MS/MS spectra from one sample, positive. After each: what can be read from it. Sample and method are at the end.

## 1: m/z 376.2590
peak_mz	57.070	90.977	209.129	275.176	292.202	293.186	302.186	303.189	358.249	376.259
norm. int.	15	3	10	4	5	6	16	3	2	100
ann	C4H9+	-	C11H17N2O2+	C16H23N2O2+	C16H26N3O2+ (C5H8O lost)	C16H25N2O3+ (C5H9N lost)	C17H24N3O2+ (C4H10O lost)	-	C21H32N3O2+ (H2O lost)	precursor
What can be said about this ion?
Ion formula C21H34N3O3+; adduct and structure open. Observed at 4.6 min.

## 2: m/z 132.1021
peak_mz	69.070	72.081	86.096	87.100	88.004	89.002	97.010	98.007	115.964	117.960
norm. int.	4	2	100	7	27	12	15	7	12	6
ann	C5H9+ (CH5NO2 lost)	-	C5H12N+ (CH2O2 lost)	-	-	-	-	-	-	-
Annotation?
Ion C6H14NO2+, likely [M+H]+ of C6H13NO2; structure open. Class: Carboxylic acids and derivatives. Observed at 5.9 min.
Chance of each structure for C6H13NO2 [M+H]+: Leucine, CC(C)CC(N)C(=O)O: 13%; Isoleucine, CCC(C)C(N)C(=O)O: 6%; Norleucine, CCCCC(N)C(=O)O: 4%; none of these: 77%

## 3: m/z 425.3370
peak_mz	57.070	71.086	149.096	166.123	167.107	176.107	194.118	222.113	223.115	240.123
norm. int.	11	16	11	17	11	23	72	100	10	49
ann	C4H9+	C5H11+	C10H13O+	C10H16NO+	C10H15O2+	C11H14NO+	C11H16NO2+	C12H16NO3+	-	C12H18NO4+
Best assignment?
Ion C24H45N2O4+, likely [M+NH4]+ of C24H41NO4; structure open. Observed at 6.9 min.

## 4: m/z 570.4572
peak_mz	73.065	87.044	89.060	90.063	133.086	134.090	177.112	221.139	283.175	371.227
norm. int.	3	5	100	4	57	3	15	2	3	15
ann	-	C4H7O2+	C4H9O2+	-	C6H13O3+	-	C8H17O4+	-	-	C16H35O9+
Best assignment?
Ion C29H64NO9+, likely [M+NH4]+ of C29H60O9; structure open. Class: Organooxygen compounds. Observed at 6.2 min.
Chance of each structure for C29H60O9 [M+NH4]+: CCCCCCCCCCCC(C)OCCOCCOCCOCCOCCOCCOCCOCCO: 26%; CCCCCCCCCCCCCOCCOCCOCCOCCOCCOCCOCCOCCO: 14%; CCCCCCCCCCC(CC)OCCOCCOCCOCCOCCOCCOCCOCCO (in silico): 4%; CCCCCCC(CCCCCC)OCCOCCOCCOCCOCCOCCOCCOCCO (in silico): 3%; none of these: 53%

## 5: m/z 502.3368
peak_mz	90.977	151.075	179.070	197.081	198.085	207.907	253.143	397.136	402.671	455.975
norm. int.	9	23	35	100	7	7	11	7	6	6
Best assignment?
Not annotated. Observed at 6.7 min.

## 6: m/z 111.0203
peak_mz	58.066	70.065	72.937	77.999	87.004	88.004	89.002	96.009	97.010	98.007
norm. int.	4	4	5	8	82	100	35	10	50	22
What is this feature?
No confident match or formula. Observed at 6.3 min.

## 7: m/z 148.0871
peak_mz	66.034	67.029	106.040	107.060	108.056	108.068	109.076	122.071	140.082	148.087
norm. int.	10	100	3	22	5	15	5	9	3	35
ann	C4H4N+ (C4H6N2 lost)	C3H3N2+ (C5H7N lost)	-	C6H7N2+ (C2H3N lost)	C5H6N3+ (C3H4 lost)	C6H8N2+•	C6H9N2+ (C2HN lost)	C6H8N3+ (C2H2 lost)	-	precursor
Identity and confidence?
Ion formula C8H10N3+; adduct and structure open. Observed at 7.4 min.

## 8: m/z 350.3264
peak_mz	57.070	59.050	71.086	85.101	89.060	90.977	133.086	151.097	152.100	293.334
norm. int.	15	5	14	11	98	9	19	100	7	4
ann	C4H9+	C3H7O+	C5H11+	C6H13+	-	-	-	C6H15O4+	-	-
Best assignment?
Ion C19H44NO4+, likely [M+NH4]+ of C19H40O4; structure open. Class: Organooxygen compounds. Observed at 6.4 min.
Chance of each structure for C19H40O4 [M+NH4]+: 2-[2-(2-tridecoxyethoxy)ethoxy]ethanol, CCCCCCCCCCCCCOCCOCCOCCO: 50%; 2-[2-(2-tridecan-2-yloxyethoxy)ethoxy]ethanol, CCCCCCCCCCCC(C)OCCOCCOCCO: 9%; none of these: 41%

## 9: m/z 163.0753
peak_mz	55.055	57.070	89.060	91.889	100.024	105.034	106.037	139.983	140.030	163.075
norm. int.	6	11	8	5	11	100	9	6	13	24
ann	C4H7+	-	-	-	-	C7H5O+ (C3H6O lost)	-	-	-	precursor
Identity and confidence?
Ion formula C10H11O2+; adduct and structure open. Observed at 3.9 min.
Chance of each structure for C10H10O2 [M+H]+: Allyl benzoate, C=CCOC(=O)c1ccccc1: 30%; Benzoylacetone, CC(=O)CC(=O)c1ccccc1: 4%; none of these: 66%

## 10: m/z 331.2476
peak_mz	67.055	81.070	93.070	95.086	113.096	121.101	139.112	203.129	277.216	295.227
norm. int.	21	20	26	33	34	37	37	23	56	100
ann	C5H7+	C6H9+	C7H9+	C7H11+	C7H13O+	C9H13+	C9H15O+	C10H19O4+	C18H29O2+ (3 H2O lost)	C18H31O3+ (2 H2O lost)
Annotation?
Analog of FA 18:1;O2; mass difference +15.9949, +O. Formula C18H34O5, [M+H]+. The formula is firmer than the structure. Observed at 4.1 min.

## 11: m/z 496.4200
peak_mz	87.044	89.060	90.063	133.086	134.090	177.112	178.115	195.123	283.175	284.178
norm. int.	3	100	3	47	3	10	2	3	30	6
ann	-	-	-	-	-	-	-	-	C12H27O7+	-
What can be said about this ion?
Ion C26H58NO7+, likely [M+NH4]+ of C26H54O7; structure open. Class: Organooxygen compounds. Observed at 6.6 min.
Chance of each structure for C26H54O7 [M+NH4]+: 3,6,9,12,15,18-Hexaoxadotriacontan-1-ol, CCCCCCCCCCCCCCOCCOCCOCCOCCOCCOCCO: 30%; CCCCCCCCCCCCC(C)OCCOCCOCCOCCOCCOCCO (in silico): 7%; none of these: 63%

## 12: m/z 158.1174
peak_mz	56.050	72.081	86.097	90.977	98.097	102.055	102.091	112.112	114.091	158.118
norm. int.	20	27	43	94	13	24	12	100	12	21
ann	C3H6N+	C4H10N+ (C4H6O2 lost)	C5H12N+ (C3H4O2 lost)	-	C6H12N+ (C2H4O2 lost)	C4H8NO2+ (C4H8 lost)	C5H12NO+ (C3H4O lost)	C7H14N+ (CH2O2 lost)	C6H12NO+ (C2H4O lost)	precursor
Identity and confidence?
Ion C8H16NO2+, likely [M+H]+ of C8H15NO2; structure open. Class: Carboxylic acids and derivatives. Observed at 6.5 min.
Chance of each structure for C8H15NO2 [M+H]+: 2-(ethenylamino)-4-methylpentanoic acid, C=CNC(CC(C)C)C(=O)O: 11%; 2-methyl-4-(2-methylpropyl)-1,3-oxazolidin-5-one, CC(C)CC1NC(C)OC1=O: 11%; none of these: 78%

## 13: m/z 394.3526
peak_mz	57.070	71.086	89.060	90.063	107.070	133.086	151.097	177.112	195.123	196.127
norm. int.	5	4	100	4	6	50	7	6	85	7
ann	C4H9+	-	-	-	C4H11O3+	-	C6H15O4+	-	C8H19O5+	-
What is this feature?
Ion C21H48NO5+, likely [M+NH4]+ of C21H44O5; structure open. Class: Organooxygen compounds. Observed at 6.3 min.
Chance of each structure for C21H44O5 [M+NH4]+: 2-[2-[2-(2-tridecoxyethoxy)ethoxy]ethoxy]ethanol, CCCCCCCCCCCCCOCCOCCOCCOCCO: 13%; 2-[2-[2-(2-tridecan-7-yloxyethoxy)ethoxy]ethoxy]ethanol, CCCCCCC(CCCCCC)OCCOCCOCCOCCO: 6%; CCCCCCCCCCCC(C)OCCOCCOCCOCCO (in silico): 4%; none of these: 77%

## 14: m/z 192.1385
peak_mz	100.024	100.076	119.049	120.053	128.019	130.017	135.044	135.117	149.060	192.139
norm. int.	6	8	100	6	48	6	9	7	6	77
ann	-	C5H10NO+ (C7H8 lost)	C8H7O+ (C4H11N lost)	-	-	-	-	C10H15+ (C2H3NO lost)	-	precursor
Identity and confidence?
Ion formula C12H18NO+; adduct and structure open. Class: Benzene and substituted derivatives. Observed at 4.0 min.

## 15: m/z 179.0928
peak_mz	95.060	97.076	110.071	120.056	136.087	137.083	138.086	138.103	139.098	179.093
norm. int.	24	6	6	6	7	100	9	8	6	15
ann	C5H7N2+ (C3H4N2O lost)	C5H9N2+ (C3H2N2O lost)	C5H8N3+ (C3H3NO lost)	C6H6N3+ (C2H5NO lost)	C7H10N3+ (HNCO lost)	C6H9N4+ (C2H2O lost)	-	-	-	precursor
Annotation?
Ion formula C8H11N4O+; adduct and structure open. Observed at 7.3 min.

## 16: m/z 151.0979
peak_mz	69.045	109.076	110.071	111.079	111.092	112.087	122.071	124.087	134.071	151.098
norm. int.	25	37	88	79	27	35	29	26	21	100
ann	C3H5N2+ (C4H6N2 lost)	C6H9N2+ (CH2N2 lost)	C5H8N3+ (C2H3N lost)	-	C6H11N2+ (CN2 lost)	C5H10N3+ (C2HN lost)	C6H8N3+ (CH3N lost)	C6H10N3+ (HCN lost)	C7H8N3+ (NH3 lost)	precursor
Which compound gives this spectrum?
Ion formula C7H11N4+; adduct and structure open. Observed at 7.2 min.

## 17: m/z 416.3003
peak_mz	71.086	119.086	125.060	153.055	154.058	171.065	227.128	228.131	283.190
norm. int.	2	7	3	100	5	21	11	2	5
ann	-	C9H11+	-	C8H9O3+	-	C8H11O4+	C12H19O4+	-	C16H27O4+
What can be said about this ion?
Ion formula C22H42NO6+; adduct and structure open. Class: Carboxylic acids and derivatives. Observed at 6.7 min.

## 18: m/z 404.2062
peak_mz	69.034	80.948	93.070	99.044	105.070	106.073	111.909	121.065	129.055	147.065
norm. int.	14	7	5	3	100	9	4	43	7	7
ann	C4H5O+	-	C7H9+	-	C8H9+	-	-	C8H9O+	C6H9O3+	C6H11O4+
What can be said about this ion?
Ion C22H30NO6+, likely [M+NH4]+ of C22H26O6; structure open. Observed at 4.4 min.
Chance of each structure for C22H26O6 [M+NH4]+: Cc1ccc(C2OC3COC(c4ccc(C)cc4)OC3C(C(O)CO)O2)cc1: 47%; Cc1ccc(C2OCC(C(O)C(O)C3COC(c4ccc(C)cc4)O3)O2)cc1: 9%; Cc1ccccc1C1OC2COC(c3ccccc3C)OC2C(C(O)CO)O1: 4%; Cc1ccc(C2OCC(C3OC(c4ccc(C)cc4)OC3C(O)CO)O2)cc1: 3%; none of these: 37%

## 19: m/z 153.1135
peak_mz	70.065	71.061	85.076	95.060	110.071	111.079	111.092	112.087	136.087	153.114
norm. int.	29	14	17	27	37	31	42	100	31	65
ann	C4H8N+ (C3H5N3 lost)	C3H7N2+ (C4H6N2 lost)	C4H9N2+ (C3H4N2 lost)	C5H7N2+ (C2H6N2 lost)	C5H8N3+ (C2H5N lost)	-	C6H11N2+ (CH2N2 lost)	C5H10N3+ (C2H3N lost)	C7H10N3+ (NH3 lost)	precursor
Best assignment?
Ion formula C7H13N4+; adduct and structure open. Observed at 7.4 min.

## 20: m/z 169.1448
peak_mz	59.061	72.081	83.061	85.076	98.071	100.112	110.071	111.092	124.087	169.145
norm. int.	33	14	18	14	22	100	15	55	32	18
ann	C2H7N2+	C4H10N+ (C4H7N3 lost)	C4H7N2+ (C4H10N2 lost)	C4H9N2+ (C4H8N2 lost)	C4H8N3+ (C4H9N lost)	C6H14N+ (C2H3N3 lost)	C5H8N3+ (C3H9N lost)	C6H11N2+ (C2H6N2 lost)	C6H10N3+ (C2H7N lost)	precursor
Which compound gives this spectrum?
Ion C8H17N4+, likely [M+H]+ of C8H16N4; structure open. Observed at 7.2 min.

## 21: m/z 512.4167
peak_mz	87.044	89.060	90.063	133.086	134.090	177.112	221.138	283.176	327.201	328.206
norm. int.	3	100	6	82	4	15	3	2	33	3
ann	-	C4H9O2+	-	C6H13O3+	-	C8H17O4+	-	-	C14H31O8+	-
Annotation?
Ion C26H58NO8+, likely [M+NH4]+ of C26H54O8; structure open. Class: Organooxygen compounds. Observed at 5.9 min.
Chance of each structure for C26H54O8 [M+NH4]+: Dodecylheptaglycol, CCCCCCCCCCCCOCCOCCOCCOCCOCCOCCOCCO: 30%; CCCCCCCCCCC(C)OCCOCCOCCOCCOCCOCCOCCO (in silico): 5%; none of these: 65%

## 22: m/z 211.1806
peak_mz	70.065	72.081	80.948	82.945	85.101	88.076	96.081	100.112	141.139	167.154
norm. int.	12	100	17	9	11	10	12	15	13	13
ann	C4H8N+	C4H10N+	-	-	C6H13+	C4H10NO+	C6H10N+	C6H14N+	C8H17N2+ (C4H6O lost)	C10H19N2+ (C2H4O lost)
What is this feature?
Ion formula C12H23N2O+; adduct and structure open. Observed at 4.1 min.

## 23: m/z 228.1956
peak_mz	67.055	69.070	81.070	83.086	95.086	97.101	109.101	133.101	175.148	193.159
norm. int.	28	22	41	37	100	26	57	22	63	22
ann	C5H7+	C5H9+	C6H9+	C6H11+	C7H11+	C7H13+	C8H13+	C10H13+ (C3H13NO2 lost)	C13H19+ (2 H2O + NH3 lost)	C13H21O+ (H2O + NH3 lost)
What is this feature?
Ion formula C13H26NO2+; adduct and structure open. Class: Fatty Acyls. Observed at 4.1 min.

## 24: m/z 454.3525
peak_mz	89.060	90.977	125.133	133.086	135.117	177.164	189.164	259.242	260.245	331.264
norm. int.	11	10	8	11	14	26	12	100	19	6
ann	-	-	C9H17+	-	C10H15+	C13H21+	C14H21+	C19H31+	-	-
Which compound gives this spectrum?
Ion C26H48NO5+, likely [M+NH4]+ of C26H44O5; structure open. Class: Prenol lipids. Observed at 6.7 min.
Chance of each structure for C26H44O5 [M+NH4]+: CC(C)C1=CC2CCC3C(C)(C(=O)OCCOCCOCCO)CCCC3(C)C2CC1 (in silico): 12%; none of these: 88%

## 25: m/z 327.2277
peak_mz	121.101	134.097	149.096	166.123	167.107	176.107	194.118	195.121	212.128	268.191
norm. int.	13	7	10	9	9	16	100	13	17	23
ann	C9H13+	C9H12N+	C10H13O+	C10H16NO+	C10H15O2+	C11H14NO+	C11H16NO2+	-	C11H18NO3+	C15H26NO3+ (C2H5NO lost)
Annotation?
Ion C17H31N2O4+, likely [M+NH4]+ of C17H27NO4; structure open. Observed at 5.3 min.

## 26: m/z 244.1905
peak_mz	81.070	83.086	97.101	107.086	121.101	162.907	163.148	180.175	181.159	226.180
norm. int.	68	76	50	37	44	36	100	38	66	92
ann	C6H9+	C6H11+	C7H13+	C8H11+	C9H13+	-	C12H19+ (CH7NO3 lost)	C12H22N+ (CH2O2 + H2O lost)	C12H21O+ (CH5NO2 lost)	C13H24NO2+ (H2O lost)
What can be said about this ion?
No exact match. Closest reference: Brassylic acid, O=C(O)CCCCCCCCCCCC(=O)O ([M+H]+ 245.1747), shifted by -0.9840 (+HN -O). So [M+H]+ of C13H25NO3. Treat the relationship as a lead only. Observed at 6.9 min.

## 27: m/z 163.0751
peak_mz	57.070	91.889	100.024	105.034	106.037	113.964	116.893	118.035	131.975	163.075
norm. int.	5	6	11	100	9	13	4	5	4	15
ann	-	-	-	C7H5O+ (C3H6O lost)	-	-	-	-	-	precursor
Best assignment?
Ion formula C10H11O2+; adduct and structure open. Observed at 5.6 min.
Chance of each structure for C10H10O2 [M+H]+: Benzoylacetone, CC(=O)CC(=O)c1ccccc1: 24%; Allyl benzoate, C=CCOC(=O)c1ccccc1: 10%; none of these: 66%

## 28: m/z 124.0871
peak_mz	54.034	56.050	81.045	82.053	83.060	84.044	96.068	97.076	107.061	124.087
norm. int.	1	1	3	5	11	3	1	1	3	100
ann	C3H4N+ (C3H6N2 lost)	C3H6N+ (C3H4N2 lost)	C4H5N2+ (C2H5N lost)	-	C4H7N2+ (C2H3N lost)	-	-	C5H9N2+ (HCN lost)	C6H7N2+ (NH3 lost)	precursor
Best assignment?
Ion formula C6H10N3+; adduct and structure open. Observed at 6.8 min.

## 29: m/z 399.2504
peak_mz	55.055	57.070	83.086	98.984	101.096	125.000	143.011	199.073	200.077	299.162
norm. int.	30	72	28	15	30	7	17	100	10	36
ann	C4H7+	C4H9+ (piece *CCCC)	C6H11+	H4O4P+	C6H13O+ (piece *CCOCCCC)	C2H6O4P+	C2H8O5P+	C6H16O5P+	-	C12H28O6P+ (piece *OP(=O)(OCCOCCCC)OCCOCCCC)
What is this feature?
Best structure, with high confidence: Tri(butoxyethyl)phosphate, CCCCOCCOP(=O)(OCCOCCCC)OCCOCCCC (C18H39O7P, [M+H]+). Class: Organic phosphoric acids and derivatives. Observed at 5.6 min.
Chance of each structure for C18H39O7P [M+H]+: Tri(butoxyethyl)phosphate, CCCCOCCOP(=O)(OCCOCCCC)OCCOCCCC: 96%; none of these: 4%

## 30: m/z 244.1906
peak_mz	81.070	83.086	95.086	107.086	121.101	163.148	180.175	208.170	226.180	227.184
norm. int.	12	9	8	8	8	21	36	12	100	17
ann	C6H9+	C6H11+	C7H11+	C8H11+	C9H13+	C12H19+ (CH7NO3 lost)	C12H22N+ (CH2O2 + H2O lost)	C13H22NO+ (2 H2O lost)	C13H24NO2+ (H2O lost)	-
What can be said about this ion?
Ion C13H26NO3+, likely [M+H]+ of C13H25NO3; structure open. Class: Fatty Acyls. Observed at 3.8 min.
Chance of each structure for C13H25NO3 [M+H]+: 13-amino-13-oxotridecanoic acid, NC(=O)CCCCCCCCCCCC(=O)O (in silico): 21%; none of these: 79%

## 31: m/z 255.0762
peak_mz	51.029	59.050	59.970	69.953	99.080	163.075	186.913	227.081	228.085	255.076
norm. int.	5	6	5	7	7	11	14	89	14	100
ann	-	-	-	-	-	-	-	C13H11N2O2+ (CO lost)	-	precursor
What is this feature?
Ion C14H11N2O3+, likely [M+H]+ of C14H10N2O3; structure open. Observed at 3.9 min.
Chance of each structure for C14H10N2O3 [M+H]+: 9H-Pyrido(3,4-b)indole-3-carboxylic acid, 1-acetyl-, CC(=O)c1nc(C(=O)O)cc2c1[nH]c1ccccc12: 29%; 5-methyl-4-oxo-1H-1,10-phenanthroline-2-carboxylic acid, Cc1cc2cccnc2c2[nH]c(C(=O)O)cc(=O)c12: 4%; none of these: 67%

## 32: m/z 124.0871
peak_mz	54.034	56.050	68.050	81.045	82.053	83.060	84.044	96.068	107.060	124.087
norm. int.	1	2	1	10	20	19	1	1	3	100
ann	C3H4N+ (C3H6N2 lost)	C3H6N+ (C3H4N2 lost)	C4H6N+ (C2H4N2 lost)	C4H5N2+ (C2H5N lost)	-	C4H7N2+ (C2H3N lost)	-	-	C6H7N2+ (NH3 lost)	precursor
Best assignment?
Ion formula C6H10N3+; adduct and structure open. Observed at 7.3 min.

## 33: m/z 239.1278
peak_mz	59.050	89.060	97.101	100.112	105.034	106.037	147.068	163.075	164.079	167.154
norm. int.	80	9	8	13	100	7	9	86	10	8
ann	C3H7O+	C4H9O2+	C7H13+	-	C7H5O+	-	-	C10H11O2+ (C3H8O2 lost)	-	-
Identity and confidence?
Ion C13H19O4+, likely [M+H]+ of C13H18O4; structure open. Class: Benzene and substituted derivatives. Observed at 3.9 min.
Chance of each structure for C13H18O4 [M+H]+: 1-(1-hydroxypropan-2-yloxy)propan-2-yl benzoate, CC(CO)OCC(C)OC(=O)c1ccccc1: 5%; 3-(3-hydroxypropoxy)propyl benzoate, O=C(OCCCOCCCO)c1ccccc1: 4%; 1-(2-hydroxypropoxy)propan-2-yl benzoate, CC(O)COCC(C)OC(=O)c1ccccc1: 3%; none of these: 88%

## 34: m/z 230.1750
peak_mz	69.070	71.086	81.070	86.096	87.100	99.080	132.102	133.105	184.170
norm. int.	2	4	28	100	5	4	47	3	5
ann	-	C5H11+	C6H9+	C5H12N+	-	C6H11O+	C6H14NO2+ (C6H10O lost)	-	C11H22NO+ (CH2O2 lost)
Annotation?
Ion C12H24NO3+, likely [M+H]+ of C12H23NO3; structure open. Class: Carboxylic acids and derivatives. Observed at 3.8 min.

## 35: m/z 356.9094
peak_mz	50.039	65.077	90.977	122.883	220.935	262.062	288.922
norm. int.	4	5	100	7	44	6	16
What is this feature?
Unknown. Observed at 4.7 min.

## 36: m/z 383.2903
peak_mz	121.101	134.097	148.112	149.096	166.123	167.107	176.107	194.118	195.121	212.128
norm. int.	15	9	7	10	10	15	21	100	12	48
ann	C9H13+	C9H12N+	C10H14N+	C10H13O+	C10H16NO+	C10H15O2+	C11H14NO+	C11H16NO2+	-	C11H18NO3+
Best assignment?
Ion C21H39N2O4+, likely [M+NH4]+ of C21H35NO4; structure open. Observed at 6.3 min.

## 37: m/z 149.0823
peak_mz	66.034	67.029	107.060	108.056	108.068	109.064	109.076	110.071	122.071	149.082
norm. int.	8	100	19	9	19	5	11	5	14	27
ann	C4H4N+ (C3H5N3 lost)	C3H3N2+ (C4H6N2 lost)	C6H7N2+ (CH2N2 lost)	C5H6N3+ (C2H3N lost)	C6H8N2+•	-	C6H9N2+ (CN2 lost)	C5H8N3+ (C2HN lost)	C6H8N3+ (HCN lost)	precursor
Annotation?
Ion formula C7H9N4+; adduct and structure open. Observed at 7.3 min.

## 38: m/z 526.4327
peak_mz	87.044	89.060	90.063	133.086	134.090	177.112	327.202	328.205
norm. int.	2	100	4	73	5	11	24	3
ann	-	-	-	-	-	-	C14H31O8+	-
What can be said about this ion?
Ion C27H60NO8+, likely [M+NH4]+ of C27H56O8; structure open. Class: Organooxygen compounds. Observed at 6.2 min.
Chance of each structure for C27H56O8 [M+NH4]+: CCCCCCCCCCCCCOCCOCCOCCOCCOCCOCCOCCO: 19%; CCCCCCCCCCCC(C)OCCOCCOCCOCCOCCOCCOCCO (in silico): 10%; none of these: 71%

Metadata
Source: Clostridium sordelli
Acquired on: Q Exactive
Preparation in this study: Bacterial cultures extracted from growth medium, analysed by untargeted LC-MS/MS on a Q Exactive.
Sample metadata: treatment: no bile acids (control); material: bacterial culture; time: 72 h; strain: G001950115 | Paraclostridium sordellii A032
Project: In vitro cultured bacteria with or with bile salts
Tags: Bile acids, Mono-culture
Accession: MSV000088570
